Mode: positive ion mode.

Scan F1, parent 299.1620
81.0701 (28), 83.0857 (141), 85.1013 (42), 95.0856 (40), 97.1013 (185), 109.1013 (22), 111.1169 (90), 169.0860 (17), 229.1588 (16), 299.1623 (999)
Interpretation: Assigned ions: 111.1169 C8H15+, 97.1013 C7H13+, 95.0856 C7H11+, 85.1013 C6H13+, 83.0857 C6H11+, 81.0701 C6H9+. Ion C17H24NaO3+, likely [M+Na]+ of C17H24O3; structure open. Confidence 0.96. Observed at 623 s.

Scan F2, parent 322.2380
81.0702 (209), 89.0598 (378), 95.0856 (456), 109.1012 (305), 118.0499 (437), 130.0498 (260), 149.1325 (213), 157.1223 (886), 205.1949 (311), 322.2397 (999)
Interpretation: Peaks explained: 205.1949 C15H25+, 157.1223 C9H17O2+, 149.1325 C11H17+, 109.1012 C8H13+, 95.0856 C7H11+, 81.0702 C6H9+. Ion formula C19H32NO3+; adduct and structure open. Confidence 0.99. Observed at 624 s.

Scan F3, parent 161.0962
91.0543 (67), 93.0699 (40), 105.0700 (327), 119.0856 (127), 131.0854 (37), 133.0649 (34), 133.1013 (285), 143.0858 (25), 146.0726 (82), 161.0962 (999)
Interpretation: Ion formula C11H13O+; adduct and structure open. Confidence 1.00. Observed at 624 s.

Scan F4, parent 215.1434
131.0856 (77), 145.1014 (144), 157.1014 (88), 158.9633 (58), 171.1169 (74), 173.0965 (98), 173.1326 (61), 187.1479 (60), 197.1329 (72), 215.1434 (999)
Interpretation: Peaks explained: 173.0965 C12H13O+, 145.1014 C11H13+. Ion formula C15H19O+; adduct and structure open. Confidence 1.00. Observed at 625 s.

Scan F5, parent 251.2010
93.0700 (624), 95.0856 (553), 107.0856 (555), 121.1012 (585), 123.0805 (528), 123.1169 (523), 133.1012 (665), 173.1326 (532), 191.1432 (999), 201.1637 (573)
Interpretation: Fragments: 201.1637 C15H21+, 191.1432 C13H19O+, 93.0700 C7H9+. Ion formula C16H27O2+; adduct and structure open. Confidence 1.00. Observed at 626 s.

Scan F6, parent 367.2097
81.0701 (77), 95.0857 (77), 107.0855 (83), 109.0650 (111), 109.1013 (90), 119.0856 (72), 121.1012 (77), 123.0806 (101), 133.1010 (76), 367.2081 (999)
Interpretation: Ion C18H32NaO6+, likely [M+Na]+ of C18H32O6; structure open. This ion alone may not settle the call. Confidence 0.91. Observed at 627 s.

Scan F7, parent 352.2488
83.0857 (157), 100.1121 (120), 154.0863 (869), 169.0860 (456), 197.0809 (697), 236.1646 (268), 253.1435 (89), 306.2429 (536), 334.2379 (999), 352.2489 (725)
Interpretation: Assigned ions: 334.2379 C20H32NO3+, 197.0809 C10H13O4+, 154.0863 C8H12NO2+. Ion formula C20H34NO4+; adduct and structure open. Confidence 1.00. Observed at 628 s.

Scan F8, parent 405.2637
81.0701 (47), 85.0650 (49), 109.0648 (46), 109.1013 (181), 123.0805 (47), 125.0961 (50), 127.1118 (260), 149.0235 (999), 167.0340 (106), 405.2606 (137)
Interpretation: Fragment formulas: 167.0340 C8H7O4+, 149.0235 C8H5O3+, 127.1118 C8H15O+, 125.0961 C8H13O+, 109.1013 C8H13+, 85.0650 C5H9O+. Ion C24H37O5+, likely [M+H]+ of C24H36O5; structure open. Likely class: Benzene and substituted derivatives. Confidence 0.94. Observed at 628 s.
Ranked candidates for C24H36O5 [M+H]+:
7% 2-O-octanoyl 1-O-octyl benzene-1,2-dicarboxylate, CCCCCCCCOC(=O)c1ccccc1C(=O)OC(=O)CCCCCCC
5% CCCCC(CC)COC(=O)c1ccccc1C(=O)OCC(CC)CCC(C)=O (in silico)
3% CCCCCCCCOC(=O)c1ccccc1C(=O)OCCCCCCCC=O (in silico)
85% other

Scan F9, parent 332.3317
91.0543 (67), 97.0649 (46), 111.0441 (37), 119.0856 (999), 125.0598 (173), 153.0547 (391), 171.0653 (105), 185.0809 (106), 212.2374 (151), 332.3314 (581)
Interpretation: Assigned ions: 212.2374 C14H30N+, 119.0856 C9H11+, 91.0543 C7H7+. Ion formula C23H42N+; adduct and structure open. Confidence 0.98. Observed at 629 s.

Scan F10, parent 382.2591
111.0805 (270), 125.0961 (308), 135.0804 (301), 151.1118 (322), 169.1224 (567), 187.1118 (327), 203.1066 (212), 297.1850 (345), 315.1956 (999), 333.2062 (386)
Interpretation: Peaks explained: 333.2062 C20H29O4+, 315.1956 C20H27O3+, 297.1850 C20H25O2+, 169.1224 C10H17O2+. Ion C21H36NO5+, likely [M+NH4]+ of C21H32O5; structure open. Confidence 0.97. Observed at 632 s.

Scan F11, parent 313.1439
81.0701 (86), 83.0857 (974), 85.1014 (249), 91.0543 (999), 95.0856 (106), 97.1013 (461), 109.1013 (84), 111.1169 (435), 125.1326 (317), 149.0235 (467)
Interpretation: Main product ions: 149.0235 C8H5O3+, 111.1169 C8H15+, 97.1013 C7H13+, 91.0543 C7H7+, 85.1014 C6H13+, 83.0857 C6H11+. Ion formula C19H21O4+; adduct and structure open. Confidence 0.99. Observed at 632 s.

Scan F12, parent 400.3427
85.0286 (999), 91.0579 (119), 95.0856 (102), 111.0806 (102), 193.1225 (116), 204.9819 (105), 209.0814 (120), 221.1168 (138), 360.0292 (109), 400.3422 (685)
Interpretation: Fragments: 193.1225 C12H17O2+, 111.0806 C7H11O+, 95.0856 C7H11+, 85.0286 C4H5O2+. Ion formula C23H46NO4+; adduct and structure open. Likely class: Fatty Acyls. Confidence 1.00. Observed at 632 s.

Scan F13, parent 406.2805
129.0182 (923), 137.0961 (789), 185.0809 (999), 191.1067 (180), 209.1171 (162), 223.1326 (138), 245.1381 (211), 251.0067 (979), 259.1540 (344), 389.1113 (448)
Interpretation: Fragments: 259.1540 C13H23O5+, 185.0809 C9H13O4+, 137.0961 C9H13O+, 129.0182 C5H5O4+. Ion C20H40NO7+, likely [M+NH4]+ of C20H36O7; structure open. Confidence 0.96. Observed at 633 s.

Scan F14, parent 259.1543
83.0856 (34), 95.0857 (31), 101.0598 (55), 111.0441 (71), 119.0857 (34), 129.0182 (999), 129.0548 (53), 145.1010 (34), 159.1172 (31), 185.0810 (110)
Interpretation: Assigned ions: 185.0810 C9H13O4+, 129.0548 C6H9O3+, 129.0182 C5H5O4+, 111.0441 C6H7O2+, 101.0598 C5H9O2+. Ion C13H23O5+, likely [M+H]+ of C13H22O5; structure open. Confidence 0.92. Observed at 634 s.
Ranked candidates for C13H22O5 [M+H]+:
13% dibutyl 2-acetylpropanedioate, CCCCOC(=O)C(C(C)=O)C(=O)OCCCC
4% dibutyl 3-oxopentanedioate, CCCCOC(=O)CC(=O)CC(=O)OCCCC
83% other

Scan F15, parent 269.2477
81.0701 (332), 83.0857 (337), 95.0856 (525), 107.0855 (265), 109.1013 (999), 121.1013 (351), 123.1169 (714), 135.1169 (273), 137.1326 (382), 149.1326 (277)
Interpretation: Fragment formulas: 123.1169 C9H15+, 109.1013 C8H13+, 95.0856 C7H11+. Ion C17H33O2+, likely [M+H]+ of C17H32O2; structure open. Confidence 0.82. Observed at 635 s.

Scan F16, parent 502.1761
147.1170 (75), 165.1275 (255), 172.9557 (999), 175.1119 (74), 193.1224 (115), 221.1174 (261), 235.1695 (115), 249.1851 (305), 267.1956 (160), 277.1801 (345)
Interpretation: Peaks explained: 277.1801 C17H25O3+, 249.1851 C16H25O2+, 221.1174 C13H17O3+, 172.9557 C7H3Cl2O+. Ion C24H34Cl2NO6+, likely [M+NH4]+ of C24H30Cl2O6; structure open. Likely class: Prenol lipids. Confidence 0.94. Observed at 635 s.

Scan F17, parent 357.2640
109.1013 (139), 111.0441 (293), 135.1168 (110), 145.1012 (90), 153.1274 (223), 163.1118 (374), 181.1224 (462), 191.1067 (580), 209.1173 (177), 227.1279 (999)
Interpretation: Fragment formulas: 227.1279 C12H19O4+, 191.1067 C12H15O2+, 181.1224 C11H17O2+, 163.1118 C11H15O+. Ion C20H37O5+, likely [M+H]+ of C20H36O5; structure open. Confidence 0.99. Observed at 638 s.

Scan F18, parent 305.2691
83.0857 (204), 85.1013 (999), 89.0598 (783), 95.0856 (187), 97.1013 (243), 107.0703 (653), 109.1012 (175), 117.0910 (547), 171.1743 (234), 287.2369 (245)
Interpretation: Fragment formulas: 117.0910 C6H13O2+, 107.0703 C4H11O3+, 97.1013 C7H13+, 85.1013 C6H13+. Ion C17H37O4+, likely [M+H]+ of C17H36O4; structure open. Likely class: Organooxygen compounds. Confidence 0.96. Observed at 639 s.

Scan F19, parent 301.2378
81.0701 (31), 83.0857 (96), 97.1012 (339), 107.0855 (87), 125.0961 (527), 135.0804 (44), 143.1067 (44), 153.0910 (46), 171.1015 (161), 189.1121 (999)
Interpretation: Fragments: 189.1121 C9H17O4+, 171.1015 C9H15O3+, 125.0961 C8H13O+, 97.1012 C7H13+. Ion C17H33O4+, likely [M+H]+ of C17H32O4; structure open. Confidence 0.99. Observed at 640 s.
Ranked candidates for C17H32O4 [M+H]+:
9% Dibutyl nonanedioate, CCCCOC(=O)CCCCCCCC(=O)OCCCC
4% bis(2-methylpropyl) nonanedioate, CC(C)COC(=O)CCCCCCCC(=O)OCC(C)C
87% other

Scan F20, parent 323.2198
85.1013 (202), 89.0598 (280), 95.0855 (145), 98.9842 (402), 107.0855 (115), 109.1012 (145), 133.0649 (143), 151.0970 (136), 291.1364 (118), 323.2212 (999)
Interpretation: Ion C17H32NaO4+, likely [M+Na]+ of C17H32O4; structure open. Likely class: Fatty Acyls. This ion alone may not settle the call. Confidence 0.92. Observed at 640 s.

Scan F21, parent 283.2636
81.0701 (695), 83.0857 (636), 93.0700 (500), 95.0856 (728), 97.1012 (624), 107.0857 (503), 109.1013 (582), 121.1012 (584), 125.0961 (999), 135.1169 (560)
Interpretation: Peaks explained: 125.0961 C8H13O+, 95.0856 C7H11+, 81.0701 C6H9+. Ion formula C18H35O2+; adduct and structure open. Confidence 1.00. Observed at 641 s.

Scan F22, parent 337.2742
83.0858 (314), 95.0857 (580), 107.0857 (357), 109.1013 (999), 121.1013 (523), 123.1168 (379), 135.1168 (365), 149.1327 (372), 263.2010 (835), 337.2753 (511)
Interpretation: Fragments: 263.2010 C17H27O2+, 109.1013 C8H13+. Ion C21H37O3+, likely [M+H]+ of C21H36O3; structure open. Confidence 0.91. Observed at 643 s.

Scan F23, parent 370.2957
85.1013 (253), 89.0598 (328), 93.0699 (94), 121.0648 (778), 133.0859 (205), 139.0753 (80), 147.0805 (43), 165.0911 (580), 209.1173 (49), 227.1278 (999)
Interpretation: Peaks explained: 227.1278 C12H19O4+, 121.0648 C8H9O+. Ion C21H40NO4+, likely [M+NH4]+ of C21H36O4; structure open. Likely class: Phenol ethers. Confidence 0.99. Observed at 644 s.
Ranked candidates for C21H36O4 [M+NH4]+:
29% CCCCCCC(C)(C)c1ccc(OCCOCCOCCO)cc1
71% other

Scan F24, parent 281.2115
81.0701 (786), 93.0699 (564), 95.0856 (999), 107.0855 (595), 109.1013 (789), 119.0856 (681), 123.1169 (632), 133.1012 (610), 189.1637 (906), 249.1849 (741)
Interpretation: Ion formula C17H29O3+; adduct and structure open. Confidence 0.99. Observed at 645 s.

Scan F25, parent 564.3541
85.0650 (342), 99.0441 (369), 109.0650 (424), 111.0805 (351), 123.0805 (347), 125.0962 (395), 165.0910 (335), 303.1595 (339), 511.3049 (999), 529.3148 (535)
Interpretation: Fragment formulas: 529.3148 C31H45O7+, 511.3049 C31H43O6+, 125.0962 C8H13O+, 109.0650 C7H9O+. Ion C31H50NO8+, likely [M+NH4]+ of C31H46O8; structure open. Confidence 0.99. Observed at 645 s.

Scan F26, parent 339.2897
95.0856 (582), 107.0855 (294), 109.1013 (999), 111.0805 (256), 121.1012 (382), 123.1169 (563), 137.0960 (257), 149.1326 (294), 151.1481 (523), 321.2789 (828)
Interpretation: Peaks explained: 321.2789 C21H37O2+, 151.1481 C11H19+, 123.1169 C9H15+, 109.1013 C8H13+, 107.0855 C8H11+, 95.0856 C7H11+. Level 3: related to FA 18:2, with +C3H6O (+58.0419 Da). Likely C21H38O3, observed as [M+H]+. The link is tentative. Observed at 649 s.

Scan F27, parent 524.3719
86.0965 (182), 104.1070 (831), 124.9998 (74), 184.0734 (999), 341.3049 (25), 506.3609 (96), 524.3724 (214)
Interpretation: Main product ions: 184.0734 C5H15NO4P+, 104.1070 C5H14NO+, 86.0965 C5H12N+. [M+H]+ of LPC 18:0, C26H54NO7P (rule-based lipid annotation). Observed at 650 s.

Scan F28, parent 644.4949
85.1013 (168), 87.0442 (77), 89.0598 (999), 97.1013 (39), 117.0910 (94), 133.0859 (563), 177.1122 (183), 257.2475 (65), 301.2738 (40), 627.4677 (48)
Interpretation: Fragment formulas: 177.1122 C8H17O4+, 117.0910 C6H13O2+, 89.0598 C4H9O2+, 85.1013 C6H13+. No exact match. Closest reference: Polidocanol, CCCCCCCCCCCCOCCOCCOCCOCCOCCOCCOCCOCCOCCO ([M+NH4]+ 600.4681), shifted by +44.0262 (+C2H4O). So [M+NH4]+ of C32H66O11. The formula is firmer than the structure. Observed at 650 s.

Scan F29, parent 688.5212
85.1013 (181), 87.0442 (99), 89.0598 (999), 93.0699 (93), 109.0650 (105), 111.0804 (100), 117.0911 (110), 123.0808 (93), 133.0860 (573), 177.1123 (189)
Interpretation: Fragments: 177.1123 C8H17O4+, 89.0598 C4H9O2+, 85.1013 C6H13+. Ion C34H74NO12+, likely [M+NH4]+ of C34H70O12; structure open. Likely class: Organooxygen compounds. Confidence 0.92. Observed at 651 s.
Ranked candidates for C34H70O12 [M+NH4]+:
50% CCCCCCCCCCCCOCCOCCOCCOCCOCCOCCOCCOCCOCCOCCOCCO
50% other

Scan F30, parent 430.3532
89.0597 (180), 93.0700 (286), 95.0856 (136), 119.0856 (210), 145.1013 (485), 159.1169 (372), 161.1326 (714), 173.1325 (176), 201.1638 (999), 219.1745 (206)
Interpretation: Fragment formulas: 201.1638 C15H21+, 161.1326 C12H17+, 159.1169 C12H15+, 145.1013 C11H13+, 119.0856 C9H11+, 93.0700 C7H9+. Best formula C24H44O5 as [M+NH4]+; not identified further. Observed at 653 s.

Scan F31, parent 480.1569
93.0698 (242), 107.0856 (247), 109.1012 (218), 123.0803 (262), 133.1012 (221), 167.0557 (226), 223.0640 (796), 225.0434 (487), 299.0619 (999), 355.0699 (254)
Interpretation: Ion formula C23H25F3N3O3S+; adduct and structure open. This ion alone may not settle the call. Confidence 0.95. Observed at 656 s.

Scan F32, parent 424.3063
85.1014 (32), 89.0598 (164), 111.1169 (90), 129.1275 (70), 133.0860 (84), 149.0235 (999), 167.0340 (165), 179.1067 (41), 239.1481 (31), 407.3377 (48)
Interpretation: Main product ions: 167.0340 C8H7O4+, 149.0235 C8H5O3+, 129.1275 C8H17O+, 111.1169 C8H15+. Ion C24H42NO5+, likely [M+NH4]+ of C24H38O5; structure open. Confidence 0.96. Observed at 659 s.

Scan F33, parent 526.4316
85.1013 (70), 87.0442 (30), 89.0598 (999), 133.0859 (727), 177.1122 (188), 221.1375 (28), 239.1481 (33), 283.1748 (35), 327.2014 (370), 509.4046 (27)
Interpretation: Fragments: 327.2014 C14H31O8+, 85.1013 C6H13+. Ion C27H60NO8+, likely [M+NH4]+ of C27H56O8; structure open. Likely class: Organooxygen compounds. Confidence 0.99. Observed at 662 s.
Ranked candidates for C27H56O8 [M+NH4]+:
19% CCCCCCCCCCCCCOCCOCCOCCOCCOCCOCCOCCO
10% CCCCCCCCCCCC(C)OCCOCCOCCOCCOCCOCCOCCO (in silico)
71% other

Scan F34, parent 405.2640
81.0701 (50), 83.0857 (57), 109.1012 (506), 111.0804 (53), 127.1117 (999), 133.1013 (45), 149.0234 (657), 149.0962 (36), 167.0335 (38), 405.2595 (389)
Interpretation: Main product ions: 149.0234 C8H5O3+, 127.1117 C8H15O+, 111.0804 C7H11O+, 109.1012 C8H13+, 83.0857 C6H11+, 81.0701 C6H9+. Ion formula C24H37O5+; adduct and structure open. Likely class: Benzene and substituted derivatives. Confidence 1.00. Observed at 663 s.

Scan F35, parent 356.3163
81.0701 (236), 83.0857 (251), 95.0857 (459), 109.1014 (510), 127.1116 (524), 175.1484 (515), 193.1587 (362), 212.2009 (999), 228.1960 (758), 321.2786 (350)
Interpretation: Main product ions: 228.1960 C13H26NO2+, 212.2009 C13H26NO+, 127.1116 C8H15O+. Ion formula C21H42NO3+; adduct and structure open. Confidence 0.94. Observed at 663 s.

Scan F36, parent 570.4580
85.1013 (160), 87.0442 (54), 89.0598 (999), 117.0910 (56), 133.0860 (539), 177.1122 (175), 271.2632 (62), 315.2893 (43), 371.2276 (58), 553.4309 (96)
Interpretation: Assigned ions: 553.4309 C29H61O9+, 177.1122 C8H17O4+, 89.0598 C4H9O2+, 85.1013 C6H13+. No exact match. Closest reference: Polidocanol, CCCCCCCCCCCCOCCOCCOCCOCCOCCOCCOCCOCCOCCO ([M+NH4]+ 600.4681), shifted by -30.0106 (-CH2O). Likely C29H60O9, observed as [M+NH4]+. The scaffold is a hypothesis. Observed at 667 s.

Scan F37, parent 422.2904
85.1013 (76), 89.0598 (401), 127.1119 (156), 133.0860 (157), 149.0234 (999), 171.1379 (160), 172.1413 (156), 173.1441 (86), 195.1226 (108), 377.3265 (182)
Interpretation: Fragment formulas: 171.1379 C10H19O2+, 149.0234 C8H5O3+, 127.1119 C8H15O+. Ion formula C24H40NO5+; adduct and structure open. Likely class: Benzene and substituted derivatives. Confidence 0.95. Observed at 668 s.

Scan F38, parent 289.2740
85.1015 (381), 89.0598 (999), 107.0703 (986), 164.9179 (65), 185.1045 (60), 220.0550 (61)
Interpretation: Fragments: 107.0703 C4H11O3+, 85.1015 C6H13+. Ion C17H37O3+, likely [M+H]+ of C17H36O3; structure open. Confidence 0.97. Observed at 671 s.
Ranked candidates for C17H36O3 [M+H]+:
39% 2-(2-tridecoxyethoxy)ethanol, CCCCCCCCCCCCCOCCOCCO
4% 2-[2-(11-methyldodecoxy)ethoxy]ethanol, CC(C)CCCCCCCCCCOCCOCCO
57% other

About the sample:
Source given for the study: environmental samples
MS platform: Q Exactive
Preparation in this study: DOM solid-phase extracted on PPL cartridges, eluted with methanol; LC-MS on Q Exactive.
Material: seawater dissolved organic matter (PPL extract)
Setting: water depth 2 m
Extract: PPL solid-phase extraction, methanol
Data set: DOM - Patagonia Fjord
Keywords: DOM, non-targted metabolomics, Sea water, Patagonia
